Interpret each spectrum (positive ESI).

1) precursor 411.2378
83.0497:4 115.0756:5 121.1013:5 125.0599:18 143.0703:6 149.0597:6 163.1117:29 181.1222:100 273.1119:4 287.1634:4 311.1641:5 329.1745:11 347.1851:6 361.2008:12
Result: Ion C22H35O7+, likely [M+H]+ of C22H34O7; structure open. Confidence 0.91. RT 549 s.
Annotated peaks: 83.0497 C5H7O+ | 115.0756 C6H11O2+ | 121.1013 C9H13+ | 125.0599 C7H9O2+ | 143.0703 C7H11O3+ | 149.0597 C9H9O2+ | 163.1117 C11H15O+ | 181.1222 C11H17O2+ | 311.1641 C20H23O3+ | 329.1745 C20H25O4+ | 347.1851 C20H27O5+ | 361.2008 C21H29O5+

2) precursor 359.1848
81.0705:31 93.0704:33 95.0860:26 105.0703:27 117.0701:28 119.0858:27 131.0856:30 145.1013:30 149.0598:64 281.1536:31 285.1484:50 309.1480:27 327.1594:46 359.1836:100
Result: Ion formula C21H27O5+; adduct and structure open. Confidence 1.00. RT 553 s.
Annotated peaks: 81.0705 C6H9+ | 93.0704 C7H9+ | 95.0860 C7H11+ | 105.0703 C8H9+ | 117.0701 C9H9+ | 119.0858 C9H11+ | 131.0856 C10H11+ | 145.1013 C11H13+ | 149.0598 C9H9O2+ | 281.1536 C19H21O2+ | 285.1484 C18H21O3+ | 309.1480 C20H21O3+ | 327.1594 C20H23O4+ | 359.1836 precursor

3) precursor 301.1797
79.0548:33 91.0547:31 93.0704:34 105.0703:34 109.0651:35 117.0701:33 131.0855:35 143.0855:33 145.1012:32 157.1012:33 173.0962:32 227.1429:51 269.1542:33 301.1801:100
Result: Ion formula C19H25O3+; adduct and structure open. Confidence 1.00. RT 546 s.
Annotated peaks: 79.0548 C6H7+ | 91.0547 C7H7+ | 93.0704 C7H9+ | 105.0703 C8H9+ | 109.0651 C7H9O+ | 117.0701 C9H9+ | 131.0855 C10H11+ | 143.0855 C11H11+ | 145.1012 C11H13+ | 157.1012 C12H13+ | 173.0962 C12H13O+ | 227.1429 C16H19O+ | 269.1542 C18H21O2+ | 301.1801 precursor

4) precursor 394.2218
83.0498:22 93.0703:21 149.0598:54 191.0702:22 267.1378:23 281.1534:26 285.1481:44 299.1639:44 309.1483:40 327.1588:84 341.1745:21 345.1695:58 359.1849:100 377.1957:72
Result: Ion C21H32NO6+, likely [M+NH4]+ of C21H28O6; structure open. Confidence 0.99. RT 542 s.
Annotated peaks: 83.0498 C5H7O+ | 93.0703 C7H9+ | 149.0598 C9H9O2+ | 191.0702 C11H11O3+ | 267.1378 C18H19O2+ | 281.1534 C19H21O2+ | 285.1481 C18H21O3+ | 299.1639 C19H23O3+ | 309.1483 C20H21O3+ | 327.1588 C20H23O4+ | 341.1745 C21H25O4+ | 345.1695 C20H25O5+ | 359.1849 C21H27O5+ | 377.1957 C21H29O6+

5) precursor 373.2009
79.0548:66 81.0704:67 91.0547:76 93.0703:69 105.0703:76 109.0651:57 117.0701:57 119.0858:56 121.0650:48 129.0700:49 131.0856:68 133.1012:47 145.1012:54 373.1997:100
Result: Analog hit: Canrenoic acid | CC12CCC(=O)C=C1C=CC1C2CCC2(C)C1CCC2(O)CCC(=O)O | [M+H]+ | delta +13.9793 | +O -H2. (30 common, 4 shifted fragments) So [M+H]+ of C22H28O5. The link is tentative. RT 538 s.
Annotated peaks: 79.0548 C6H7+ | 81.0704 C6H9+ | 91.0547 C7H7+ | 93.0703 C7H9+ | 105.0703 C8H9+ | 109.0651 C7H9O+ | 117.0701 C9H9+ | 119.0858 C9H11+ | 121.0650 C8H9O+ | 129.0700 C10H9+ | 131.0856 C10H11+ | 133.1012 C10H13+ | 145.1012 C11H13+ | 373.1997 precursor

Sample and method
Study organism: Lingulodinium
Mass spectrometer: Q Exactive
Method: positive mode
Material: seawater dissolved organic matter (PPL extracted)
Setting: coastal pier, red tide bloom
Study: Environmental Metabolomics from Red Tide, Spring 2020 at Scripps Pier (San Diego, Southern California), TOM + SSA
